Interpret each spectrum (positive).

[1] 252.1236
strong (>30%): 220.0975 [C12H14NO3+ (loss of CH4O)] 252.1237 [C13H18NO4+ (precursor)]
medium (5-30%): 160.0761 [C10H10NO+ (loss of C3H8O3)] 188.0711 [C11H10NO2+ (loss of C2H8O2)] 192.1022 [C11H14NO2+ (loss of C2H4O2)] 207.0770 220.0613 234.0766 234.1129 [C13H16NO3+ (loss of H2O)] 234.1494
weak (<5%): 150.0917 174.0916 [C11H12NO+ (loss of C2H6O3)] 176.1075 192.0659 202.0867 [C12H12NO2+ (loss of CH6O2)] 206.1183 220.1336 220.1683
ID: The ion is C13H18NO4+. RT = 3.4 min

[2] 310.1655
strong (>30%): 88.0396 [C3H6NO2+] 310.1660 [C16H24NO5+ (precursor)]
medium (5-30%): 149.0965 [C10H13O+] 165.0914 [C10H13O2+] 191.1069 [C12H15O2+] 192.1022 [C11H14NO2+] 208.1336 [C12H18NO2+] 250.1444 [C14H20NO3+ (loss of C2H4O2)] 252.1235 [C13H18NO4+ (loss of C3H6O)] 278.1034
weak (<5%): 132.0810 [C9H10N+] 160.0759 [C10H10NO+] 190.1229 [C12H16NO+] 218.1177 [C13H16NO2+ (loss of C3H8O3)] 223.1337 [C13H19O3+ (loss of C3H5NO2)] 232.1338 [C14H18NO2+ (loss of C2H6O3)] 292.1195 292.1550 [C16H22NO4+ (loss of H2O)]
ID: The ion is C16H24NO5+. RT = 3.4 min

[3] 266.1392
strong (>30%): 248.1287 [C14H18NO3+ (loss of H2O)] 266.1395 [C14H20NO4+ (precursor)]
medium (5-30%): 206.1179 [C12H16NO2+ (loss of C2H4O2)] 234.1132 [C13H16NO3+ (loss of CH4O)] 252.0872
weak (<5%): 88.0396 112.1123 148.0759 174.0914 [C11H12NO+ (loss of C3H8O3)] 188.1075 [C12H14NO+ (loss of C2H6O3)] 206.0815 216.1023 [C13H14NO2+ (loss of CH6O2)] 234.0778
ID: The ion is C14H20NO4+. RT = 3.5 min

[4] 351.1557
strong (>30%): 319.1296 [C16H19N2O5+ (loss of CH4O)] 351.1564 [C17H23N2O6+ (precursor)]
medium (5-30%): 273.1235 [C15H17N2O3+ (loss of C2H6O3)] 291.0981 [C14H15N2O5+ (loss of C3H8O)] 291.1346 [C15H19N2O4+ (loss of C2H4O2)] 301.1191 [C16H17N2O4+ (loss of CH6O2)] 333.1449 [C17H21N2O5+ (loss of H2O)] 334.1319
weak (<5%): 164.0715 [C9H10NO2+] 259.1076 [C14H15N2O3+ (loss of C3H8O3)] 277.1187 [C14H17N2O4+ (loss of C3H6O2)] 287.1021 [C15H15N2O4+ (loss of C2H8O2)] 305.1118 305.1505 [C16H21N2O4+ (loss of CH2O2)] 319.0929 319.1662 333.1060 333.1828
ID: The ion is C17H23N2O6+. RT = 3.5 min

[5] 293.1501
strong (>30%): 261.1241 [C14H17N2O3+ (loss of CH4O)] 293.1515 [C15H21N2O4+ (precursor)]
medium (5-30%): 188.0946 229.1551 233.1309 275.1393 [C15H19N2O3+ (loss of H2O)]
weak (<5%): 120.0812 141.1026 [C7H13N2O+] 159.0925 169.1341 173.1085 201.1031 [C12H13N2O+ (loss of C3H8O3)] 219.1144 229.0985 233.0928 247.1443 275.1034 276.1239 [C15H18NO4+ (loss of NH3)]
ID: The ion is C15H21N2O4+. RT = 3.5 min

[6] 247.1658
strong (>30%): 86.0967 [C5H12N+] 146.1179 [C7H16NO2+] 187.1445 [C9H19N2O2+ (loss of C2H4O2)]
medium (5-30%): 84.0447 [C4H6NO+] 101.0712 [C4H9N2O+] 169.1339 [C9H17N2O+ (loss of C2H6O3)] 229.1340 229.1557 [C11H21N2O3+ (loss of H2O)] 247.1663 [C11H23N2O4+ (precursor)]
weak (<5%): 142.1228 143.1183 151.0758 203.1543 215.1399
ID: Likely formula C11H22N2O4 ([M+H]+, ion C11H23N2O4+). Class: Carboxylic acids and derivatives. RT = 3.5 min.
Chance of each structure for C11H22N2O4 [M+H]+: CCC(C)C(NC(=O)C(N)C(C)O)C(=O)OC (in silico), p=7% | COC(=O)C(CC(C)C)NC(=O)C(N)C(C)O (in silico), p=6% | not listed, p=87%

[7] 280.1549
strong (>30%): 202.1228 [C13H16NO+ (loss of C2H6O3)] 280.1547 [C15H22NO4+ (precursor)]
medium (5-30%): 122.0966 [C8H12N+] 148.1122 [C10H14N+] 160.0759 [C10H10NO+] 174.0918 [C11H12NO+] 174.1280 [C12H16N+] 175.0993 [C11H13NO+•] 180.1384 [C11H18NO+] 194.1177 [C11H16NO2+ (loss of C4H6O2)] 206.1179 [C12H16NO2+ (loss of C3H6O2)] 212.1283 [C11H18NO3+ (loss of C4H4O)] 220.1335 [C13H18NO2+ (loss of C2H4O2)] 230.1179 [C14H16NO2+ (loss of CH6O2)] 234.1493 [C14H20NO2+ (loss of CH2O2)] 248.1283 [C14H18NO3+ (loss of CH4O)] 262.1438 [C15H20NO3+ (loss of H2O)]
weak (<5%): 192.1020 [C11H14NO2+ (loss of C4H8O2)]
ID: The ion is C15H22NO4+. RT = 3.5 min

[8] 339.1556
strong (>30%): 307.1296 [C15H19N2O5+ (loss of CH4O)] 339.1559 [C16H23N2O6+ (precursor)]
medium (5-30%): 124.0759 [C7H10NO+] 247.1077 [C13H15N2O3+ (loss of C3H8O3)] 251.1392 [C13H19N2O3+ (loss of C3H4O3)] 261.1233 [C14H17N2O3+ (loss of C2H6O3)] 262.1086 [C14H16NO4+ (loss of C2H7NO2)] 265.1192 [C13H17N2O4+ (loss of C3H6O2)] 275.1041 279.1351 [C14H19N2O4+ (loss of C2H4O2)] 289.1184 [C15H17N2O4+ (loss of CH6O2)] 293.1495 [C15H21N2O4+ (loss of CH2O2)] 307.0934 307.1665 321.1446 [C16H21N2O5+ (loss of H2O)] 321.1849 322.1321
weak (<5%): 248.1297
ID: The ion is C16H23N2O6+. RT = 3.6 min

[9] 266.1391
strong (>30%): 112.1122 [C7H14N+] 234.1129 [C13H16NO3+ (loss of CH4O)] 248.1284 [C14H18NO3+ (loss of H2O)] 252.0872 266.1393 [C14H20NO4+ (precursor)]
medium (5-30%): 95.0492 [C6H7O+] 155.0703 [C8H11O3+] 174.0916 [C11H12NO+ (loss of C3H8O3)] 188.1068 [C12H14NO+ (loss of C2H6O3)] 202.0500 206.0815 [C11H12NO3+ (loss of C3H8O)] 206.1178 [C12H16NO2+ (loss of C2H4O2)] 216.1026 [C13H14NO2+ (loss of CH6O2)] 220.0610 234.0770 234.1478 248.0927
weak (<5%): 248.1669
ID: The ion is C14H20NO4+. RT = 3.6 min

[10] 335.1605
strong (>30%): 335.1614 [C17H23N2O5+ (precursor)]
medium (5-30%): 303.1343 [C16H19N2O4+ (loss of CH4O)]
weak (<5%): 99.0441 [C5H7O2+] 177.1029 [C10H13N2O+] 178.1104 [C10H14N2O+•] 203.1193 229.0974 [C13H13N2O2+] 230.1034 [C10H16NO5+] 243.1131 [C14H15N2O2+ (loss of C3H8O3)] 261.1246 [C14H17N2O3+ (loss of C3H6O2)] 271.1086 [C15H15N2O3+ (loss of C2H8O2)] 275.1036 [C14H15N2O4+ (loss of C3H8O)] 275.1397 [C15H19N2O3+ (loss of C2H4O2)] 285.1243 [C16H17N2O3+ (loss of CH6O2)] 289.1541 [C16H21N2O3+ (loss of CH2O2)] 303.0999 317.1121 317.1505 [C17H21N2O4+ (loss of H2O)]
ID: The ion is C17H23N2O5+. RT = 3.6 min

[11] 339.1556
strong (>30%): 307.1299 [C15H19N2O5+ (loss of CH4O)] 321.1447 [C16H21N2O5+ (loss of H2O)] 339.1557 [C16H23N2O6+ (precursor)]
medium (5-30%): 98.0602 [C5H8NO+] 124.0759 [C7H10NO+] 138.0551 [C7H8NO2+] 247.1077 [C13H15N2O3+ (loss of C3H8O3)] 250.1084 [C13H16NO4+ (loss of C3H7NO2)] 261.1232 [C14H17N2O3+ (loss of C2H6O3)] 263.1390 [C14H19N2O3+ (loss of C2H4O3)] 265.1192 [C13H17N2O4+ (loss of C3H6O2)] 275.1010 279.1345 [C14H19N2O4+ (loss of C2H4O2)] 289.1187 [C15H17N2O4+ (loss of CH6O2)] 293.1507 [C15H21N2O4+ (loss of CH2O2)] 307.0929 307.1667 322.1310
ID: The ion is C16H23N2O6+. RT = 3.7 min

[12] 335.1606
strong (>30%): 335.1613 [C17H23N2O5+ (precursor)]
medium (5-30%): 303.1348 [C16H19N2O4+ (loss of CH4O)] 317.1495 [C17H21N2O4+ (loss of H2O)]
weak (<5%): 88.0759 [C4H10NO+] 99.0443 [C5H7O2+] 157.1015 [C12H13+] 168.0662 [C8H10NO3+] 177.1029 [C10H13N2O+] 243.1134 [C14H15N2O2+ (loss of C3H8O3)] 257.1256 [C12H19NO5+•] 261.1237 [C14H17N2O3+ (loss of C3H6O2)] 271.1075 [C15H15N2O3+ (loss of C2H8O2)] 275.1022 [C14H15N2O4+ (loss of C3H8O)] 275.1388 [C15H19N2O3+ (loss of C2H4O2)] 285.1246 [C16H17N2O3+ (loss of CH6O2)] 303.0980 317.1114 318.1348 [C17H20NO5+ (loss of NH3)]
ID: The ion is C17H23N2O5+. RT = 3.7 min

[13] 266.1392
strong (>30%): 234.0770 234.1128 [C13H16NO3+ (loss of CH4O)] 266.1392 [C14H20NO4+ (precursor)]
medium (5-30%): 88.0396 [C3H6NO2+] 129.0549 [C6H9O3+] 147.0443 [C9H7O2+] 160.0759 [C10H10NO+] 174.0914 [C11H12NO+ (loss of C3H8O3)] 188.1069 [C12H14NO+ (loss of C2H6O3)] 206.0812 [C11H12NO3+ (loss of C3H8O)] 206.1177 [C12H16NO2+ (loss of C2H4O2)] 216.1020 [C13H14NO2+ (loss of CH6O2)] 216.1214 217.0496 248.0920 248.1284 [C14H18NO3+ (loss of H2O)] 248.1664 252.0872
ID: The ion is C14H20NO4+. RT = 3.7 min

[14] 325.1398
strong (>30%): 138.0552 [C7H8NO2+] 156.0658 [C7H10NO3+] 170.0814 [C8H12NO3+] 275.1033 [C14H15N2O4+ (loss of CH6O2)] 293.1141 [C14H17N2O5+ (loss of CH4O)] 307.1288 [C15H19N2O5+ (loss of H2O)] 307.1659 325.1383 [C15H21N2O6+ (precursor)]
medium (5-30%): 134.0605 [C8H8NO+] 164.0711 [C9H10NO2+] 233.0958 233.1302 247.1119 249.1242 [C13H17N2O3+ (loss of C2H4O3)] 265.1192 [C13H17N2O4+ (loss of C2H4O2)] 275.1393 279.1326 293.1503
ID: The ion is C15H21N2O6+. RT = 3.8 min

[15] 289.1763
strong (>30%): 86.0967 [C5H12N+] 144.0658 [C6H10NO3+] 176.0921 [C7H14NO4+]
medium (5-30%): 84.0446 [C4H6NO+] 116.0708 [C5H10NO2+] 158.0815 [C7H12NO3+] 159.0654 [C7H11O4+] 271.1083 289.1787 [C13H25N2O5+ (precursor)]
weak (<5%): 215.1064 229.1550
ID: Likely formula C13H24N2O5 ([M+H]+, ion C13H25N2O5+). Class: Carboxylic acids and derivatives. RT = 3.8 min

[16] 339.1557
strong (>30%): 98.0602 [C5H8NO+] 136.0759 [C8H10NO+] 247.1089 [C13H15N2O3+ (loss of C3H8O3)] 261.1241 [C14H17N2O3+ (loss of C2H6O3)] 307.1299 [C15H19N2O5+ (loss of CH4O)] 321.1453 [C16H21N2O5+ (loss of H2O)] 339.1559 [C16H23N2O6+ (precursor)]
medium (5-30%): 84.0447 [C4H6NO+] 116.0708 [C5H10NO2+] 137.0599 [C8H9O2+] 179.0704 [C10H11O3+] 196.0972 [C10H14NO3+] 202.0865 [C12H12NO2+] 279.1342 [C14H19N2O4+ (loss of C2H4O2)] 289.1186 [C15H17N2O4+ (loss of CH6O2)] 307.1659 321.1811 322.1311
ID: Likely formula C16H22N2O6 ([M+H]+, ion C16H23N2O6+). Class: Carboxylic acids and derivatives. RT = 3.8 min

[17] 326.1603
strong (>30%): 326.1619 [C16H24NO6+ (precursor)]
medium (5-30%): 88.0395 [C3H6NO2+] 175.0754 [C11H11O2+] 192.1015 [C11H14NO2+] 206.1176 [C12H16NO2+] 220.0969 [C12H14NO3+] 234.1126 [C13H16NO3+ (loss of C3H8O3)] 248.0910 252.1232 [C13H18NO4+ (loss of C3H6O2)] 252.1601 [C14H22NO3+ (loss of C2H2O3)] 266.1034 [C13H16NO5+ (loss of C3H8O)] 266.1396 [C14H20NO4+ (loss of C2H4O2)] 276.1261 294.0975 294.1352 308.1138 308.1507 308.1866
ID: The ion is C16H24NO6+. RT = 3.8 min

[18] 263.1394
strong (>30%): 231.1134 [C13H15N2O2+ (loss of CH4O)] 263.1400 [C14H19N2O3+ (precursor)]
medium (5-30%): 203.1191 [C12H15N2O+ (loss of C2H4O2)] 245.1313
weak (<5%): 111.0441 120.0814 125.0600 147.0803 153.0547 161.0966 175.1125 188.0948 189.1044 216.0898 217.1238 218.1178 [C13H16NO2+ (loss of CH3NO)] 231.0775 246.1129 [C14H16NO3+ (loss of NH3)]
ID: The ion is C14H19N2O3+. Possibly formed in the source. RT = 3.8 min

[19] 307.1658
strong (>30%): 307.1669 [C16H23N2O4+ (precursor)]
medium (5-30%): 229.1351 275.1044 275.1397 [C15H19N2O3+ (loss of CH4O)] 289.1549 [C16H21N2O3+ (loss of H2O)]
weak (<5%): 160.0762 [C10H10NO+] 165.0912 [C10H13O2+] 188.1076 [C12H14NO+] 215.1198 231.1492 [C14H19N2O+ (loss of C2H4O3)] 233.0966 247.1082 [C13H15N2O3+ (loss of C3H8O)] 247.1462 257.1293 [C15H17N2O2+ (loss of CH6O2)] 261.1277 261.1602 [C15H21N2O2+ (loss of CH2O2)] 263.1753 [C15H23N2O2+ (loss of CO2)] 289.1192
ID: The ion is C16H23N2O4+. RT = 3.8 min

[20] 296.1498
strong (>30%): 264.1232 [C14H18NO4+ (loss of CH4O)] 296.1499 [C15H22NO5+ (precursor)]
medium (5-30%): 176.1073 [C11H14NO+] 190.0866 [C11H12NO2+] 204.1023 [C12H14NO2+ (loss of C3H8O3)] 222.1492 [C13H20NO2+ (loss of C2H2O3)] 232.0973 [C13H14NO3+ (loss of C2H8O2)] 236.1283 [C13H18NO3+ (loss of C2H4O2)] 264.0887 278.1393 [C15H20NO4+ (loss of H2O)]
weak (<5%): 162.0913 218.0813 218.1171 236.0923 246.1124 260.1285 278.1031 278.1753
ID: The ion is C15H22NO5+. RT = 3.8 min

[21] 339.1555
strong (>30%): 307.1300 [C15H19N2O5+ (loss of CH4O)] 321.1447 [C16H21N2O5+ (loss of H2O)] 339.1551 [C16H23N2O6+ (precursor)]
medium (5-30%): 201.0899 215.1063 [C14H15O2+] 247.1076 [C13H15N2O3+ (loss of C3H8O3)] 261.1230 [C14H17N2O3+ (loss of C2H6O3)] 262.1090 263.1397 [C14H19N2O3+ (loss of C2H4O3)] 265.1190 [C13H17N2O4+ (loss of C3H6O2)] 275.1324 279.1346 [C14H19N2O4+ (loss of C2H4O2)] 289.1187 [C15H17N2O4+ (loss of CH6O2)] 293.1494 [C15H21N2O4+ (loss of CH2O2)] 303.1260 307.1661 321.1829 322.1301
ID: The ion is C16H23N2O6+. RT = 3.9 min

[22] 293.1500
strong (>30%): 293.1516 [C15H21N2O4+ (precursor)]
medium (5-30%): 163.0868 [C9H11N2O+] 233.1297 [C13H17N2O2+ (loss of C2H4O2)] 261.1240 [C14H17N2O3+ (loss of CH4O)] 275.1389 [C15H19N2O3+ (loss of H2O)]
weak (<5%): 136.0757 [C8H10NO+] 145.1016 [C11H13+] 159.0808 [C11H11O+] 159.1167 [C12H15+] 173.0963 [C12H13O+] 187.1120 [C13H15O+] 201.1060 229.0978 [C13H13N2O2+ (loss of C2H8O2)] 233.0940 243.1151 261.0838 275.1013 276.1237 [C15H18NO4+ (loss of NH3)]
ID: The ion is C15H21N2O4+. RT = 3.9 min

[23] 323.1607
strong (>30%): 263.1395 [C14H19N2O3+ (loss of C2H4O2)] 291.1339 [C15H19N2O4+ (loss of CH4O)] 323.1603 [C16H23N2O5+ (precursor)]
medium (5-30%): 194.1179 [C11H16NO2+] 231.1161 273.1228 [C15H17N2O3+ (loss of CH6O2)] 291.0986 305.1487
weak (<5%): 180.1021 [C10H14NO2+] 202.0859 [C12H12NO2+] 245.1274 246.1122 [C14H16NO3+ (loss of C2H7NO2)] 249.1227 [C13H17N2O3+ (loss of C3H6O2)] 259.1060 263.1014 277.1121 305.1084 306.1341 [C16H20NO5+ (loss of NH3)]
ID: The ion is C16H23N2O5+. RT = 3.9 min

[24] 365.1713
strong (>30%): 365.1720 [C18H25N2O6+ (precursor)]
medium (5-30%): 287.1006 287.1378 305.1129 [C15H17N2O5+ (loss of C3H8O)] 305.1505 [C16H21N2O4+ (loss of C2H4O2)] 315.1340 [C17H19N2O4+ (loss of CH6O2)] 333.1073 333.1455 [C17H21N2O5+ (loss of CH4O)] 347.1207 347.1605 [C18H23N2O5+ (loss of H2O)]
weak (<5%): 164.0709 [C9H10NO2+] 227.1077 [C15H15O2+] 259.1055 [C11H17NO6+•] 273.1198 301.1132 315.0956 319.1259 319.1654 [C17H23N2O4+ (loss of CH2O2)]
ID: The ion is C18H25N2O6+. RT = 4.0 min

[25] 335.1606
strong (>30%): 303.1344 [C16H19N2O4+ (loss of CH4O)] 335.1613 [C17H23N2O5+ (precursor)]
medium (5-30%): 229.1004 275.1391 [C15H19N2O3+ (loss of C2H4O2)] 303.0986 317.1503 [C17H21N2O4+ (loss of H2O)]
weak (<5%): 201.1027 [C12H13N2O+] 230.1057 243.1126 [C14H15N2O2+ (loss of C3H8O3)] 257.1247 261.1247 [C14H17N2O3+ (loss of C3H6O2)] 271.1070 275.1010 285.1237 [C16H17N2O3+ (loss of CH6O2)] 289.1133 289.1500 317.1107 318.1336 [C17H20NO5+ (loss of NH3)]
ID: The ion is C17H23N2O5+. RT = 4.0 min

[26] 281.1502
strong (>30%): 120.0810 [C8H10N+] 180.1022 [C10H14NO2+]
medium (5-30%): 84.0446 [C4H6NO+] 221.1292 [C12H17N2O2+ (loss of C2H4O2)] 249.1255 263.1388 [C14H19N2O3+ (loss of H2O)] 281.1506 [C14H21N2O4+ (precursor)]
weak (<5%): 101.0712 121.0650 163.0756 [C10H11O2+] 203.1199
ID: Likely formula C14H20N2O4 ([M+H]+, ion C14H21N2O4+). Class: Carboxylic acids and derivatives. RT = 4.0 min.
Chance of each structure for C14H20N2O4 [M+H]+: COC(=O)C(Cc1ccccc1)NC(=O)C(N)C(C)O (in silico), p=17% | not listed, p=83%

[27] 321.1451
strong (>30%): 182.0816 [C9H12NO3+] 321.1446 [C16H21N2O5+ (precursor)]
medium (5-30%): 108.0446 [C6H6NO+] 122.0602 [C7H8NO+] 138.0552 [C7H8NO2+] 140.0709 [C7H10NO2+] 150.0553 [C8H8NO2+] 261.1252 289.1186 [C15H17N2O4+ (loss of CH4O)] 289.1547 303.1332 303.1704
weak (<5%): 229.0975 [C13H13N2O2+ (loss of C3H8O3)] 243.1129 [C14H15N2O2+ (loss of C2H6O3)] 247.1078 [C13H15N2O3+ (loss of C3H6O2)] 275.1356 304.1192 [C16H18NO5+ (loss of NH3)] 307.1270
ID: The ion is C16H21N2O5+. RT = 4.0 min

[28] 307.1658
strong (>30%): 307.1670 [C16H23N2O4+ (precursor)]
medium (5-30%): 220.0983 230.0818 [C13H12NO3+ (loss of C3H11NO)] 233.1293 [C13H17N2O2+ (loss of C3H6O2)] 247.1088 [C13H15N2O3+ (loss of C3H8O)] 248.1288 [C14H18NO3+ (loss of C2H5NO)] 257.0925 275.1042 275.1398 [C15H19N2O3+ (loss of CH4O)] 289.1184 289.1543 [C16H21N2O3+ (loss of H2O)]
weak (<5%): 139.0393 [C7H7O3+] 188.0714 [C11H10NO2+] 188.1074 [C12H14NO+] 202.0866 [C12H12NO2+] 229.0981 [C13H13N2O2+ (loss of C3H10O2)] 247.1463 261.1231 [C14H17N2O3+ (loss of C2H6O)]
ID: The ion is C16H23N2O4+. RT = 4.0 min

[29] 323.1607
strong (>30%): 291.1342 [C15H19N2O4+ (loss of CH4O)] 323.1609 [C16H23N2O5+ (precursor)]
medium (5-30%): 134.0967 [C9H12N+] 189.1045 221.1294 [C12H17N2O2+] 231.1130 [C13H15N2O2+ (loss of C3H8O3)] 241.0976 [C14H13N2O2+ (loss of C2H10O3)] 246.1124 [C14H16NO3+ (loss of C2H7NO2)] 263.1396 [C14H19N2O3+ (loss of C2H4O2)] 273.1242 [C15H17N2O3+ (loss of CH6O2)] 291.0990 305.1097 305.1501 [C16H21N2O4+ (loss of H2O)]
weak (<5%): 147.0921 [C9H11N2+] 249.1257 263.1020 [C13H15N2O4+ (loss of C3H8O)] 278.1394 [C15H20NO4+ (loss of CH3NO)] 306.1350
ID: The ion is C16H23N2O5+. RT = 4.0 min

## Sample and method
Source given for the study: environmental samples
Acquired on: Q Exactive
Material: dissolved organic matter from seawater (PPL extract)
Extract: solid phase extraction (PPL), methanol
Setting: Station M
Method: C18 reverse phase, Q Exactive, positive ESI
Study: Lab ETNP 2017 and 2018
